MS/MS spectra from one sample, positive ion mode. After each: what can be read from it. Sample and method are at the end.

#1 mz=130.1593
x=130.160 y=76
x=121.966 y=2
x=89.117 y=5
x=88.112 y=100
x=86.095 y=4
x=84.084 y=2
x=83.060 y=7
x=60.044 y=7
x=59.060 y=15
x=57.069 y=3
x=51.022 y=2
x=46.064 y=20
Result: Composition C8H20N+; not identified further. Retention 27.3 min.
Peaks:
- 46.064 C2H8N+ (loss of C6H12)
- 88.112 C5H14N+ (loss of C3H6)
- 130.160 precursor

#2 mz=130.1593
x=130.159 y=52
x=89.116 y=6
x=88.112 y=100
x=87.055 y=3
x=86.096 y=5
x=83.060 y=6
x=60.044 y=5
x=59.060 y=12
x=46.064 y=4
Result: Composition C8H20N+; not identified further. Retention 27.3 min.
Peaks:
- 46.064 C2H8N+ (loss of C6H12)
- 86.096 C5H12N+ (loss of C3H8)
- 88.112 C5H14N+ (loss of C3H6)
- 130.159 precursor

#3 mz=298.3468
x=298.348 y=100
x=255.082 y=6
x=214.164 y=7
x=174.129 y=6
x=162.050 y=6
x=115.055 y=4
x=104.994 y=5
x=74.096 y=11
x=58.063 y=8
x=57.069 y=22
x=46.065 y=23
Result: Composition C20H44N+; not identified further. Retention 27.2 min.
Peaks:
- 46.065 C2H8N+
- 57.069 C4H9+
- 74.096 C4H12N+
- 298.348 precursor

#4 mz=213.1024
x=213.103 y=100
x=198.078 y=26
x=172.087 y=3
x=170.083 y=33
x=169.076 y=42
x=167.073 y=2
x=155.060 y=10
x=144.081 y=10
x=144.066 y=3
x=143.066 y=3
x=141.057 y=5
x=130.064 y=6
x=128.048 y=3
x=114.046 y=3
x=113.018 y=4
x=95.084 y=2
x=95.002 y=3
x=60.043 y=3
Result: Level 3: C13H12N2O | [M+H]+ | Harmine or isomer | COc1ccc2c(c1)[nH]c1c(C)nccc12. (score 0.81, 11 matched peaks). Retention 27.3 min.
Peaks:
- 144.081 C10H10N+ (loss of C3H3NO)
- 155.060 C10H7N2+ (loss of C3H6O)
- 169.076 C11H9N2+ (loss of C2H4O)
- 170.083 C11H10N2+•
- 198.078 C12H10N2O+•
- 213.103 precursor

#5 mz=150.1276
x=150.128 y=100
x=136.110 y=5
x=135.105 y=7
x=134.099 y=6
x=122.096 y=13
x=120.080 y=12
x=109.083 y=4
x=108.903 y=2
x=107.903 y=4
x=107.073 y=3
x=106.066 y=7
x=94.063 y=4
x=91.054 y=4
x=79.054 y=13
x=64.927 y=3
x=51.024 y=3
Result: Composition C10H16N+; not identified further. Retention 27.3 min.
Peaks:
- 51.024 C4H3+ (loss of C6H13N)
- 79.054 C6H7+ (loss of C4H9N)
- 91.054 C7H7+ (loss of C3H9N)
- 106.066 C7H8N+ (loss of C3H8)
- 107.073 C7H9N+•
- 120.080 C8H10N+ (loss of C2H6)
- 122.096 C8H12N+ (loss of C2H4)
- 135.105 C9H13N+•
- 150.128 precursor

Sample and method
Species: Pseudomonas aeruginosa
MS platform: timsTOF Pro
Study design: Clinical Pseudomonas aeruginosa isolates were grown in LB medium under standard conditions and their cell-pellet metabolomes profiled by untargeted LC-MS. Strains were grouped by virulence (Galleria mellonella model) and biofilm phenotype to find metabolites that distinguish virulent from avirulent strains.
Sample: method: reversed-phase C18 LC-MS, ESI positive, timsTOF Pro; extract: methanol; time: grown to OD600 about 2; strain: isolate F2166; medium: LB medium; material: bacterial cell pellet
Project: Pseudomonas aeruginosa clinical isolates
Tags: Pseudomonas aeruginosa
